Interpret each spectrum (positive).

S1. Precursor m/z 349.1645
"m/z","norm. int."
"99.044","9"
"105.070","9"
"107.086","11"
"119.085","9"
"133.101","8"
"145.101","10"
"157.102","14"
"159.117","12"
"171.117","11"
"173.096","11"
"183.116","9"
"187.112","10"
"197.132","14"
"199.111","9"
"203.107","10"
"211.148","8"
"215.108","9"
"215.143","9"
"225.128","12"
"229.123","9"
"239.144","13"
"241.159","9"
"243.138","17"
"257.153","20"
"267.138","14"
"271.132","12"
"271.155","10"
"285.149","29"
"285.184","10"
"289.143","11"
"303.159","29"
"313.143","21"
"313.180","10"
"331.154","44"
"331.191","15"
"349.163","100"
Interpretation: Ion formula C19H25O6+; adduct and structure open. Retention time: 6.2 min.
Fragment ions: m/z 99.044 C5H7O2+; m/z 105.070 C8H9+; m/z 107.086 C8H11+; m/z 119.085 C9H11+; m/z 133.101 C10H13+; m/z 145.101 C11H13+; m/z 157.102 C12H13+; m/z 159.117 C12H15+; m/z 171.117 C13H15+; m/z 173.096 C12H13O+; m/z 183.116 C14H15+; m/z 187.112 C13H15O+; m/z 197.132 C15H17+; m/z 199.111 C14H15O+; m/z 203.107 C13H15O2+; m/z 211.148 C16H19+; m/z 215.108 C14H15O2+; m/z 215.143 C15H19O+; m/z 225.128 C16H17O+; m/z 229.123 C15H17O2+; m/z 239.144 C17H19O+; m/z 241.159 C17H21O+; m/z 243.138 C16H19O2+; m/z 257.153 C17H21O2+ (C2H4O4 lost); m/z 267.138 C18H19O2+ (CH6O4 lost); m/z 271.132 C17H19O3+ (C2H6O3 lost); m/z 285.149 C18H21O3+ (CH2O2 + H2O lost); m/z 289.143 C17H21O4+ (C2H4O2 lost); m/z 303.159 C18H23O4+ (CH2O2 lost); m/z 313.143 C19H21O4+ (2 H2O lost); m/z 331.154 C19H23O5+ (H2O lost); m/z 349.163 precursor

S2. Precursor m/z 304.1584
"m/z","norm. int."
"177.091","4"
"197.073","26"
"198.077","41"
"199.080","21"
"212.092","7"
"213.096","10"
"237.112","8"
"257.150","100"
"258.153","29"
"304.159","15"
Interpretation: Unknown. Retention time: 6.4 min.

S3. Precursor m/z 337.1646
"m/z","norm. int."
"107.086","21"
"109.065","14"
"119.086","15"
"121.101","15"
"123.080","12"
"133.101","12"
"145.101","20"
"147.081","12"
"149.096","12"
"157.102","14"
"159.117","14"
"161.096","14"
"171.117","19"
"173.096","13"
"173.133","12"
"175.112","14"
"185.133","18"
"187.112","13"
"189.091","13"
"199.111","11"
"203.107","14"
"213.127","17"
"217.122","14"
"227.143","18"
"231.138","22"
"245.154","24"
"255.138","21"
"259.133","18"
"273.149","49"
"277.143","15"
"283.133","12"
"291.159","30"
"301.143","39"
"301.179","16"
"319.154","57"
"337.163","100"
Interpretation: Ion C18H25O6+, likely [M+H]+ of C18H24O6; structure open. Retention time: 6.2 min.
Fragment ions: m/z 107.086 C8H11+; m/z 109.065 C7H9O+; m/z 119.086 C9H11+; m/z 133.101 C10H13+; m/z 145.101 C11H13+; m/z 147.081 C10H11O+; m/z 149.096 C10H13O+; m/z 157.102 C12H13+; m/z 159.117 C12H15+; m/z 161.096 C11H13O+; m/z 171.117 C13H15+; m/z 173.096 C12H13O+; m/z 173.133 C13H17+; m/z 175.112 C12H15O+; m/z 185.133 C14H17+; m/z 187.112 C13H15O+; m/z 189.091 C12H13O2+; m/z 199.111 C14H15O+; m/z 203.107 C13H15O2+; m/z 213.127 C15H17O+; m/z 217.122 C14H17O2+; m/z 227.143 C16H19O+; m/z 231.138 C15H19O2+; m/z 245.154 C16H21O2+ (C2H4O4 lost); m/z 255.138 C17H19O2+ (CH6O4 lost); m/z 259.133 C16H19O3+ (C2H6O3 lost); m/z 273.149 C17H21O3+ (CH2O2 + H2O lost); m/z 277.143 C16H21O4+ (C2H4O2 lost); m/z 283.133 C18H19O3+ (3 H2O lost); m/z 291.159 C17H23O4+ (CH2O2 lost); m/z 301.143 C18H21O4+ (2 H2O lost); m/z 319.154 C18H23O5+ (H2O lost); m/z 337.163 precursor

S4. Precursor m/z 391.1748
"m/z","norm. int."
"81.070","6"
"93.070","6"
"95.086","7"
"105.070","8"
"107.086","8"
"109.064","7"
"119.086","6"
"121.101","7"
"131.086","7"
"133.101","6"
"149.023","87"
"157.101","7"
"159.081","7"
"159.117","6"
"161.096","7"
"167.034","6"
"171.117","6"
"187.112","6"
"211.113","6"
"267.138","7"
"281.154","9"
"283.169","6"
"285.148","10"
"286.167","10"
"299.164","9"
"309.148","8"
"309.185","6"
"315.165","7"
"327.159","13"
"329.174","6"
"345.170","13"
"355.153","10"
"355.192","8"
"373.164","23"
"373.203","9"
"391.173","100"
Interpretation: Ion C21H27O7+, likely [M+H]+ of C21H26O7; structure open. Retention time: 6.4 min.
Fragment ions: m/z 81.070 C6H9+; m/z 93.070 C7H9+; m/z 95.086 C7H11+; m/z 105.070 C8H9+; m/z 107.086 C8H11+; m/z 109.064 C7H9O+; m/z 119.086 C9H11+; m/z 131.086 C10H11+; m/z 133.101 C10H13+; m/z 149.023 C8H5O3+; m/z 157.101 C12H13+; m/z 159.081 C11H11O+; m/z 159.117 C12H15+; m/z 161.096 C11H13O+; m/z 167.034 C8H7O4+; m/z 171.117 C13H15+; m/z 187.112 C13H15O+; m/z 211.113 C15H15O+; m/z 267.138 C18H19O2+; m/z 281.154 C19H21O2+; m/z 283.169 C19H23O2+; m/z 285.148 C18H21O3+; m/z 299.164 C19H23O3+ (C2H4O4 lost); m/z 309.148 C20H21O3+ (CH6O4 lost); m/z 327.159 C20H23O4+ (CH2O2 + H2O lost); m/z 329.174 C20H25O4+ (CH2O3 lost); m/z 345.170 C20H25O5+ (CH2O2 lost); m/z 355.153 C21H23O5+ (2 H2O lost); m/z 373.164 C21H25O6+ (H2O lost); m/z 391.173 precursor

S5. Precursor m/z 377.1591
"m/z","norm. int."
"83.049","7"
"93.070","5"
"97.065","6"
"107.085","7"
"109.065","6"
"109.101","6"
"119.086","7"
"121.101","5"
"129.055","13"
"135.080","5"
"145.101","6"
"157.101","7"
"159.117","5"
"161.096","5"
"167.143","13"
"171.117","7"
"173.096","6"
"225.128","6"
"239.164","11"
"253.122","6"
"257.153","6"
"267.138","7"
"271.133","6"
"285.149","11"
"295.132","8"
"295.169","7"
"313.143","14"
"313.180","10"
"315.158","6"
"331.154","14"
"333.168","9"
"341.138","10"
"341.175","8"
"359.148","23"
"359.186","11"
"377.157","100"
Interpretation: Not annotated. Retention time: 6.2 min.

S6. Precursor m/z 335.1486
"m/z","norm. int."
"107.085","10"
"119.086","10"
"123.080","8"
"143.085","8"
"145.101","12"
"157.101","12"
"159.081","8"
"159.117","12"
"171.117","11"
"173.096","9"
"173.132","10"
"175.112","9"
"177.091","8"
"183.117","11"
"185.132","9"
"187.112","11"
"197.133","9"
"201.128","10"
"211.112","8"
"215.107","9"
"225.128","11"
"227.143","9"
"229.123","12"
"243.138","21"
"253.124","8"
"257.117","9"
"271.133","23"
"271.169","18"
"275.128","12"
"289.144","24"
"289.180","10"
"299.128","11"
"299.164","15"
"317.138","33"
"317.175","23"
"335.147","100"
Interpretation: Not annotated. Retention time: 6.2 min.

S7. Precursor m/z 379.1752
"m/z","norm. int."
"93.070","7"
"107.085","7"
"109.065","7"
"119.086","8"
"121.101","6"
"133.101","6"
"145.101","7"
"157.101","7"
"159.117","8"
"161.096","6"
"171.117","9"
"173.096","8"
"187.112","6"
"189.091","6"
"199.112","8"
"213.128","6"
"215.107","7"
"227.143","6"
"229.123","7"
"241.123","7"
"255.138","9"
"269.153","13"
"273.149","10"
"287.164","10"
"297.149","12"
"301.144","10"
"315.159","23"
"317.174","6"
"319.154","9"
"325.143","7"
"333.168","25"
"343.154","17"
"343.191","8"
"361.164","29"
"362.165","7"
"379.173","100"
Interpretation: Ion C20H27O7+, likely [M+H]+ of C20H26O7; structure open. Retention time: 6.3 min.
Fragment ions: m/z 93.070 C7H9+; m/z 107.085 C8H11+; m/z 109.065 C7H9O+; m/z 119.086 C9H11+; m/z 133.101 C10H13+; m/z 145.101 C11H13+; m/z 157.101 C12H13+; m/z 159.117 C12H15+; m/z 161.096 C11H13O+; m/z 171.117 C13H15+; m/z 173.096 C12H13O+; m/z 187.112 C13H15O+; m/z 189.091 C12H13O2+; m/z 199.112 C14H15O+; m/z 213.128 C15H17O+; m/z 215.107 C14H15O2+; m/z 227.143 C16H19O+; m/z 229.123 C15H17O2+; m/z 241.123 C16H17O2+; m/z 255.138 C17H19O2+; m/z 269.153 C18H21O2+; m/z 273.149 C17H21O3+; m/z 287.164 C18H23O3+ (C2H4O4 lost); m/z 297.149 C19H21O3+ (CH6O4 lost); m/z 301.144 C18H21O4+ (C2H6O3 lost); m/z 315.159 C19H23O4+ (CH2O2 + H2O lost); m/z 317.174 C19H25O4+ (CH2O3 lost); m/z 319.154 C18H23O5+ (C2H4O2 lost); m/z 325.143 C20H21O4+ (3 H2O lost); m/z 343.154 C20H23O5+ (2 H2O lost); m/z 361.164 C20H25O6+ (H2O lost); m/z 379.173 precursor

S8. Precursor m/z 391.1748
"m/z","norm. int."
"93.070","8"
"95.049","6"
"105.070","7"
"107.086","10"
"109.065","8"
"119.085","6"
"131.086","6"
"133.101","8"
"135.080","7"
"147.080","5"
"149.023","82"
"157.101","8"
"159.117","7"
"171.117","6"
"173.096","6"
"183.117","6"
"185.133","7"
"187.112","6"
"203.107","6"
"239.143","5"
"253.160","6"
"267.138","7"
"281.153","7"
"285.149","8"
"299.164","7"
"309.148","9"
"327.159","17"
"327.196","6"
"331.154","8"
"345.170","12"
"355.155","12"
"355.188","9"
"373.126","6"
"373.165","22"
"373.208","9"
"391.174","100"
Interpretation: Ion C21H27O7+, likely [M+H]+ of C21H26O7; structure open. Retention time: 6.3 min.
Fragment ions: m/z 93.070 C7H9+; m/z 95.049 C6H7O+; m/z 105.070 C8H9+; m/z 107.086 C8H11+; m/z 109.065 C7H9O+; m/z 119.085 C9H11+; m/z 131.086 C10H11+; m/z 133.101 C10H13+; m/z 135.080 C9H11O+; m/z 147.080 C10H11O+; m/z 149.023 C8H5O3+; m/z 157.101 C12H13+; m/z 159.117 C12H15+; m/z 171.117 C13H15+; m/z 173.096 C12H13O+; m/z 183.117 C14H15+; m/z 185.133 C14H17+; m/z 187.112 C13H15O+; m/z 203.107 C13H15O2+; m/z 239.143 C17H19O+; m/z 253.160 C18H21O+; m/z 267.138 C18H19O2+; m/z 281.153 C19H21O2+; m/z 285.149 C18H21O3+; m/z 299.164 C19H23O3+ (C2H4O4 lost); m/z 309.148 C20H21O3+ (CH6O4 lost); m/z 327.159 C20H23O4+ (CH2O2 + H2O lost); m/z 331.154 C19H23O5+ (C2H4O2 lost); m/z 345.170 C20H25O5+ (CH2O2 lost); m/z 355.155 C21H23O5+ (2 H2O lost); m/z 373.165 C21H25O6+ (H2O lost); m/z 391.174 precursor

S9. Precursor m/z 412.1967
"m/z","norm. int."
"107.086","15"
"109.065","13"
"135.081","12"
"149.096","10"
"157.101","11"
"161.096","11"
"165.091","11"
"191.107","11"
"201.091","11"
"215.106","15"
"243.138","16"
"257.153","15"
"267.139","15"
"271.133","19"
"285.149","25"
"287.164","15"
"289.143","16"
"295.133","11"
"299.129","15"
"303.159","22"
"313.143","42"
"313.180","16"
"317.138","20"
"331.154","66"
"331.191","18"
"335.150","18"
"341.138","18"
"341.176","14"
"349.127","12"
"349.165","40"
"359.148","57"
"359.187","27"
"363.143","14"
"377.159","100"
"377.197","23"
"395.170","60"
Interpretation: Ion C20H30NO8+, likely [M+NH4]+ of C20H26O8; structure open. Retention time: 6.1 min.
Fragment ions: m/z 107.086 C8H11+; m/z 109.065 C7H9O+; m/z 135.081 C9H11O+; m/z 149.096 C10H13O+; m/z 157.101 C12H13+; m/z 161.096 C11H13O+; m/z 165.091 C10H13O2+; m/z 191.107 C12H15O2+; m/z 201.091 C13H13O2+; m/z 215.106 C14H15O2+; m/z 243.138 C16H19O2+; m/z 257.153 C17H21O2+; m/z 271.133 C17H19O3+; m/z 285.149 C18H21O3+; m/z 287.164 C18H23O3+; m/z 289.143 C17H21O4+; m/z 295.133 C19H19O3+; m/z 299.129 C18H19O4+; m/z 303.159 C18H23O4+; m/z 313.143 C19H21O4+ (CH9NO4 lost); m/z 317.138 C18H21O5+ (C2H9NO3 lost); m/z 331.154 C19H23O5+ (CH7NO3 lost); m/z 335.150 C18H23O6+ (C2H7NO2 lost); m/z 341.138 C20H21O5+ (H9NO3 lost); m/z 349.165 C19H25O6+ (CH5NO2 lost); m/z 359.148 C20H23O6+ (2 H2O + NH3 lost); m/z 363.143 C19H23O7+ (CH7NO lost); m/z 377.159 C20H25O7+ (H2O + NH3 lost); m/z 395.170 C20H27O8+ (NH3 lost)

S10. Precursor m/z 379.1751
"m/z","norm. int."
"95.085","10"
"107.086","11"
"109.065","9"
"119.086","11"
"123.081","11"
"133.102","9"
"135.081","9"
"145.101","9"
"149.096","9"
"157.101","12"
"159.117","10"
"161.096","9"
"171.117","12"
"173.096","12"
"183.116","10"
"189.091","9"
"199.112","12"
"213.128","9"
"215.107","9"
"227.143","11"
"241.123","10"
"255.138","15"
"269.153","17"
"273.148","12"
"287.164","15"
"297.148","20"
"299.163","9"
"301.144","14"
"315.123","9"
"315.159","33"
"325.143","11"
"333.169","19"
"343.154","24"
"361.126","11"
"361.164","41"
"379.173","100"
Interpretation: Ion C20H27O7+, likely [M+H]+ of C20H26O7; structure open. Retention time: 6.2 min.
Fragment ions: m/z 95.085 C7H11+; m/z 107.086 C8H11+; m/z 109.065 C7H9O+; m/z 119.086 C9H11+; m/z 133.102 C10H13+; m/z 135.081 C9H11O+; m/z 145.101 C11H13+; m/z 149.096 C10H13O+; m/z 157.101 C12H13+; m/z 159.117 C12H15+; m/z 161.096 C11H13O+; m/z 171.117 C13H15+; m/z 173.096 C12H13O+; m/z 183.116 C14H15+; m/z 189.091 C12H13O2+; m/z 199.112 C14H15O+; m/z 213.128 C15H17O+; m/z 215.107 C14H15O2+; m/z 227.143 C16H19O+; m/z 241.123 C16H17O2+; m/z 255.138 C17H19O2+; m/z 269.153 C18H21O2+; m/z 273.148 C17H21O3+; m/z 287.164 C18H23O3+ (C2H4O4 lost); m/z 297.148 C19H21O3+ (CH6O4 lost); m/z 299.163 C19H23O3+ (CH4O4 lost); m/z 301.144 C18H21O4+ (C2H6O3 lost); m/z 315.123 C18H19O5+ (C2H8O2 lost); m/z 315.159 C19H23O4+ (CH2O2 + H2O lost); m/z 325.143 C20H21O4+ (3 H2O lost); m/z 333.169 C19H25O5+ (CH2O2 lost); m/z 343.154 C20H23O5+ (2 H2O lost); m/z 361.164 C20H25O6+ (H2O lost); m/z 379.173 precursor

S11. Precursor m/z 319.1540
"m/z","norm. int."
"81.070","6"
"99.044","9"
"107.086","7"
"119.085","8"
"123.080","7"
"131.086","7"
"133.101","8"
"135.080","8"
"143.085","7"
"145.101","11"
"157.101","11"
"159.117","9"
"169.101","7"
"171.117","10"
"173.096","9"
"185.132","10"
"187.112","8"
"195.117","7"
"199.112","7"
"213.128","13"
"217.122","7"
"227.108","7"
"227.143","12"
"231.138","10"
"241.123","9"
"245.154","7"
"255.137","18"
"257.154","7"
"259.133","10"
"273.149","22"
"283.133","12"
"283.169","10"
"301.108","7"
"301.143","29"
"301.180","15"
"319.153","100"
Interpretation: Ion formula C18H23O5+; adduct and structure open. Retention time: 6.4 min.
Fragment ions: m/z 81.070 C6H9+; m/z 99.044 C5H7O2+; m/z 107.086 C8H11+; m/z 119.085 C9H11+; m/z 131.086 C10H11+; m/z 133.101 C10H13+; m/z 135.080 C9H11O+; m/z 143.085 C11H11+; m/z 145.101 C11H13+; m/z 157.101 C12H13+; m/z 159.117 C12H15+; m/z 169.101 C13H13+; m/z 171.117 C13H15+; m/z 173.096 C12H13O+; m/z 185.132 C14H17+; m/z 187.112 C13H15O+; m/z 195.117 C15H15+; m/z 199.112 C14H15O+; m/z 213.128 C15H17O+; m/z 217.122 C14H17O2+; m/z 227.108 C15H15O2+ (C3H8O3 lost); m/z 227.143 C16H19O+ (C2H4O4 lost); m/z 231.138 C15H19O2+ (C3H4O3 lost); m/z 241.123 C16H17O2+ (C2H6O3 lost); m/z 245.154 C16H21O2+ (C2H2O3 lost); m/z 255.137 C17H19O2+ (CH2O2 + H2O lost); m/z 257.154 C17H21O2+ (CH2O3 lost); m/z 259.133 C16H19O3+ (C2H4O2 lost); m/z 273.149 C17H21O3+ (CH2O2 lost); m/z 283.133 C18H19O3+ (2 H2O lost); m/z 301.143 C18H21O4+ (H2O lost); m/z 319.153 precursor

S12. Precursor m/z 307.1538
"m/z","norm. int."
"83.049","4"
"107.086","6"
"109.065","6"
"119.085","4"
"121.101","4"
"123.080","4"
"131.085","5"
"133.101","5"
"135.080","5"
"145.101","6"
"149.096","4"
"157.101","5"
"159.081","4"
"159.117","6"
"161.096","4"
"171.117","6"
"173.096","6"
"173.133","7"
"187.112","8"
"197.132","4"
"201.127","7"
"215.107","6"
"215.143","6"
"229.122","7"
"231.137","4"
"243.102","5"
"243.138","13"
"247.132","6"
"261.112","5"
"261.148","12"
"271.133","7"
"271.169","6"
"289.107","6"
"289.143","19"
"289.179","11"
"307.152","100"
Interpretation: No confident match or formula. Retention time: 6.1 min.

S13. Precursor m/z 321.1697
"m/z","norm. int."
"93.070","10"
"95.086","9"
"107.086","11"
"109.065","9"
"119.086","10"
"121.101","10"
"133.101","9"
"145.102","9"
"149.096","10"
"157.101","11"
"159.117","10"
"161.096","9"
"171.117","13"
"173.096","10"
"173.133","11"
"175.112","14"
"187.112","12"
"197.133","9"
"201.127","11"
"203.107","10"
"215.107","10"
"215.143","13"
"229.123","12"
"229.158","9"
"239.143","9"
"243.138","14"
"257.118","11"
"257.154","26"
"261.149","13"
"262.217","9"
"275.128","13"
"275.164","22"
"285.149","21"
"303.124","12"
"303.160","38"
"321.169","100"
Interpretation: Ion formula C18H25O5+; adduct and structure open. Retention time: 6.4 min.
Fragment ions: m/z 93.070 C7H9+; m/z 95.086 C7H11+; m/z 107.086 C8H11+; m/z 109.065 C7H9O+; m/z 119.086 C9H11+; m/z 133.101 C10H13+; m/z 145.102 C11H13+; m/z 149.096 C10H13O+; m/z 157.101 C12H13+; m/z 159.117 C12H15+; m/z 161.096 C11H13O+; m/z 171.117 C13H15+; m/z 173.096 C12H13O+; m/z 173.133 C13H17+; m/z 175.112 C12H15O+; m/z 187.112 C13H15O+; m/z 197.133 C15H17+; m/z 201.127 C14H17O+; m/z 203.107 C13H15O2+; m/z 215.107 C14H15O2+; m/z 215.143 C15H19O+; m/z 229.123 C15H17O2+ (C3H8O3 lost); m/z 229.158 C16H21O+ (C2H4O4 lost); m/z 239.143 C17H19O+ (CH6O4 lost); m/z 243.138 C16H19O2+ (C2H6O3 lost); m/z 257.118 C16H17O3+ (C2H8O2 lost); m/z 257.154 C17H21O2+ (CH2O2 + H2O lost); m/z 261.149 C16H21O3+ (C2H4O2 lost); m/z 275.128 C16H19O4+ (C2H6O lost); m/z 275.164 C17H23O3+ (CH2O2 lost); m/z 285.149 C18H21O3+ (2 H2O lost); m/z 303.160 C18H23O4+ (H2O lost); m/z 321.169 precursor

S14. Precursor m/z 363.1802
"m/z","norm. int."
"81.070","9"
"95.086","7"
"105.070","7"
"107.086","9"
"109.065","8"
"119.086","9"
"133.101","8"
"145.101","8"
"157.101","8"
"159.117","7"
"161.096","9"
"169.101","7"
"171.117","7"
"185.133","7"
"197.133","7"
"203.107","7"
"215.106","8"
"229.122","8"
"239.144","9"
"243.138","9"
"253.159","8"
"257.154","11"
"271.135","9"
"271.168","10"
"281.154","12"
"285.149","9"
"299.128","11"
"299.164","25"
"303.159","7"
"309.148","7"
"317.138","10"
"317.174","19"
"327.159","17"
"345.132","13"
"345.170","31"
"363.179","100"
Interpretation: Ion C20H27O6+, likely [M+H]+ of C20H26O6; structure open. Retention time: 6.4 min.
Fragment ions: m/z 81.070 C6H9+; m/z 95.086 C7H11+; m/z 105.070 C8H9+; m/z 107.086 C8H11+; m/z 109.065 C7H9O+; m/z 119.086 C9H11+; m/z 133.101 C10H13+; m/z 145.101 C11H13+; m/z 157.101 C12H13+; m/z 159.117 C12H15+; m/z 161.096 C11H13O+; m/z 169.101 C13H13+; m/z 171.117 C13H15+; m/z 185.133 C14H17+; m/z 197.133 C15H17+; m/z 203.107 C13H15O2+; m/z 215.106 C14H15O2+; m/z 229.122 C15H17O2+; m/z 239.144 C17H19O+; m/z 243.138 C16H19O2+; m/z 253.159 C18H21O+; m/z 257.154 C17H21O2+; m/z 281.154 C19H21O2+ (CH6O4 lost); m/z 285.149 C18H21O3+ (C2H6O3 lost); m/z 299.128 C18H19O4+ (C2H8O2 lost); m/z 299.164 C19H23O3+ (CH2O2 + H2O lost); m/z 303.159 C18H23O4+ (C2H4O2 lost); m/z 309.148 C20H21O3+ (3 H2O lost); m/z 317.138 C18H21O5+ (C2H6O lost); m/z 317.174 C19H25O4+ (CH2O2 lost); m/z 327.159 C20H23O4+ (2 H2O lost); m/z 345.170 C20H25O5+ (H2O lost); m/z 363.179 precursor

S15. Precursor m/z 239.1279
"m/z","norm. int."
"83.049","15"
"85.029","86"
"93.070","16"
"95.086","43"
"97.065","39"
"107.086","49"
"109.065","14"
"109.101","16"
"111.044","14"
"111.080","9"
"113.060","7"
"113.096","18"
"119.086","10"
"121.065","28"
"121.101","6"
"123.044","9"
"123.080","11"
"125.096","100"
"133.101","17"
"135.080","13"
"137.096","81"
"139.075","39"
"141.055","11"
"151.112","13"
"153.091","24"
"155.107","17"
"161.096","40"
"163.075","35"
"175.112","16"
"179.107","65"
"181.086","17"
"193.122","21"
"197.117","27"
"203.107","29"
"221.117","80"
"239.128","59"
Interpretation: Ion C13H19O4+, likely [M+H]+ of C13H18O4; structure open. Retention time: 6.1 min.
Fragment ions: m/z 83.049 C5H7O+; m/z 85.029 C4H5O2+; m/z 93.070 C7H9+; m/z 95.086 C7H11+; m/z 97.065 C6H9O+; m/z 107.086 C8H11+; m/z 109.065 C7H9O+; m/z 109.101 C8H13+; m/z 111.044 C6H7O2+; m/z 111.080 C7H11O+; m/z 113.060 C6H9O2+; m/z 113.096 C7H13O+; m/z 119.086 C9H11+; m/z 121.065 C8H9O+; m/z 123.044 C7H7O2+; m/z 125.096 C8H13O+; m/z 133.101 C10H13+; m/z 135.080 C9H11O+; m/z 137.096 C9H13O+; m/z 139.075 C8H11O2+; m/z 141.055 C7H9O3+ (C6H10O lost); m/z 151.112 C10H15O+ (C3H4O3 lost); m/z 153.091 C9H13O2+ (C4H6O2 lost); m/z 155.107 C9H15O2+ (C4H4O2 lost); m/z 161.096 C11H13O+ (C2H6O3 lost); m/z 163.075 C10H11O2+ (C3H8O2 lost); m/z 175.112 C12H15O+ (CH2O2 + H2O lost); m/z 179.107 C11H15O2+ (C2H4O2 lost); m/z 181.086 C10H13O3+ (C3H6O lost); m/z 193.122 C12H17O2+ (CH2O2 lost); m/z 197.117 C11H17O3+ (C2H2O lost); m/z 203.107 C13H15O2+ (2 H2O lost); m/z 221.117 C13H17O3+ (H2O lost); m/z 239.128 precursor

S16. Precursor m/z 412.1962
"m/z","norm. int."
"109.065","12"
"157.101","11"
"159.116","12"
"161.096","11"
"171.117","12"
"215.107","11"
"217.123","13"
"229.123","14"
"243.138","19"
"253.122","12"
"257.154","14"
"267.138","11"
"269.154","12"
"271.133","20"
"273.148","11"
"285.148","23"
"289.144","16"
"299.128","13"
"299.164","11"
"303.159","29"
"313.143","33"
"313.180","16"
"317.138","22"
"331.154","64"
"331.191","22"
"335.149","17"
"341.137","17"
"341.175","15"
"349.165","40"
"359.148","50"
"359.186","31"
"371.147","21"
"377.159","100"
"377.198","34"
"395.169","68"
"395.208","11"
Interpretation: Ion C20H30NO8+, likely [M+NH4]+ of C20H26O8; structure open. Retention time: 6.4 min.
Fragment ions: m/z 109.065 C7H9O+; m/z 157.101 C12H13+; m/z 159.116 C12H15+; m/z 161.096 C11H13O+; m/z 171.117 C13H15+; m/z 215.107 C14H15O2+; m/z 217.123 C14H17O2+; m/z 229.123 C15H17O2+; m/z 243.138 C16H19O2+; m/z 253.122 C17H17O2+; m/z 257.154 C17H21O2+; m/z 267.138 C18H19O2+; m/z 269.154 C18H21O2+; m/z 271.133 C17H19O3+; m/z 273.148 C17H21O3+; m/z 285.148 C18H21O3+; m/z 289.144 C17H21O4+; m/z 299.128 C18H19O4+; m/z 299.164 C19H23O3+; m/z 303.159 C18H23O4+; m/z 313.143 C19H21O4+ (CH9NO4 lost); m/z 317.138 C18H21O5+ (C2H9NO3 lost); m/z 331.154 C19H23O5+ (CH7NO3 lost); m/z 335.149 C18H23O6+ (C2H7NO2 lost); m/z 349.165 C19H25O6+ (CH5NO2 lost); m/z 359.148 C20H23O6+ (2 H2O + NH3 lost); m/z 377.159 C20H25O7+ (H2O + NH3 lost)

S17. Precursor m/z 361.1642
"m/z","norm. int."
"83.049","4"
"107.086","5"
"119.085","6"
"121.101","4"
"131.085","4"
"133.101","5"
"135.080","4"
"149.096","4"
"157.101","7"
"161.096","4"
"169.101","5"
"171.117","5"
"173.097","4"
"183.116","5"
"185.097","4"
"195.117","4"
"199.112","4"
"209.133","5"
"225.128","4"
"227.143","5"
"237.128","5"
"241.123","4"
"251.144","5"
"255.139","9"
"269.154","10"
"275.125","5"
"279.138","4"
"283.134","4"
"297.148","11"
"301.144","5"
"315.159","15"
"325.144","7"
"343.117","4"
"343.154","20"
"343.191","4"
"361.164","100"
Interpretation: Ion formula C20H25O6+; adduct and structure open. Retention time: 6.1 min.
Fragment ions: m/z 83.049 C5H7O+; m/z 107.086 C8H11+; m/z 119.085 C9H11+; m/z 131.085 C10H11+; m/z 133.101 C10H13+; m/z 135.080 C9H11O+; m/z 149.096 C10H13O+; m/z 157.101 C12H13+; m/z 161.096 C11H13O+; m/z 169.101 C13H13+; m/z 171.117 C13H15+; m/z 173.097 C12H13O+; m/z 183.116 C14H15+; m/z 185.097 C13H13O+; m/z 195.117 C15H15+; m/z 199.112 C14H15O+; m/z 209.133 C16H17+; m/z 225.128 C16H17O+; m/z 227.143 C16H19O+; m/z 237.128 C17H17O+; m/z 241.123 C16H17O2+; m/z 251.144 C18H19O+; m/z 255.139 C17H19O2+; m/z 269.154 C18H21O2+ (C2H4O4 lost); m/z 279.138 C19H19O2+ (CH6O4 lost); m/z 283.134 C18H19O3+ (C2H6O3 lost); m/z 297.148 C19H21O3+ (CH2O2 + H2O lost); m/z 301.144 C18H21O4+ (C2H4O2 lost); m/z 315.159 C19H23O4+ (CH2O2 lost); m/z 325.144 C20H21O4+ (2 H2O lost); m/z 343.154 C20H23O5+ (H2O lost); m/z 361.164 precursor

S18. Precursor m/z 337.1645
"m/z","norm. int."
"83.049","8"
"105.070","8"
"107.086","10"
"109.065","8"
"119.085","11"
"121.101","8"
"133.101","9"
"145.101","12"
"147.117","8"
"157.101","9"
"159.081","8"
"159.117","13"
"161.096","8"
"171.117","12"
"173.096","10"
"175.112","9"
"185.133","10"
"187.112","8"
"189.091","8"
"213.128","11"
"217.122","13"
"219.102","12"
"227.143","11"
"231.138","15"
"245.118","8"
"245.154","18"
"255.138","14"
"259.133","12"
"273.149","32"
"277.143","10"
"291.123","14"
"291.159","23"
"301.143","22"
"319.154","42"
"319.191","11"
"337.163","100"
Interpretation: Ion C18H25O6+, likely [M+H]+ of C18H24O6; structure open. Retention time: 6.4 min.
Fragment ions: m/z 83.049 C5H7O+; m/z 105.070 C8H9+; m/z 107.086 C8H11+; m/z 109.065 C7H9O+; m/z 119.085 C9H11+; m/z 133.101 C10H13+; m/z 145.101 C11H13+; m/z 147.117 C11H15+; m/z 157.101 C12H13+; m/z 159.081 C11H11O+; m/z 159.117 C12H15+; m/z 161.096 C11H13O+; m/z 171.117 C13H15+; m/z 173.096 C12H13O+; m/z 175.112 C12H15O+; m/z 185.133 C14H17+; m/z 187.112 C13H15O+; m/z 189.091 C12H13O2+; m/z 213.128 C15H17O+; m/z 217.122 C14H17O2+; m/z 219.102 C13H15O3+; m/z 227.143 C16H19O+; m/z 231.138 C15H19O2+; m/z 245.118 C15H17O3+ (C3H8O3 lost); m/z 245.154 C16H21O2+ (C2H4O4 lost); m/z 255.138 C17H19O2+ (CH6O4 lost); m/z 259.133 C16H19O3+ (C2H6O3 lost); m/z 273.149 C17H21O3+ (CH2O2 + H2O lost); m/z 277.143 C16H21O4+ (C2H4O2 lost); m/z 291.123 C16H19O5+ (C2H6O lost); m/z 291.159 C17H23O4+ (CH2O2 lost); m/z 301.143 C18H21O4+ (2 H2O lost); m/z 319.154 C18H23O5+ (H2O lost); m/z 337.163 precursor

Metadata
Source given for the study: environmental samples
Instrument: Q Exactive
Study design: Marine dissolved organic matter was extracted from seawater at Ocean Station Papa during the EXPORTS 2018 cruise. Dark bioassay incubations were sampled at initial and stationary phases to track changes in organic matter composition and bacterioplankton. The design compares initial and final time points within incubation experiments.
This injection: material: seawater dissolved organic matter extract; setting: dark incubation experiment; extract: PPL solid-phase extraction, methanol eluate
Dataset: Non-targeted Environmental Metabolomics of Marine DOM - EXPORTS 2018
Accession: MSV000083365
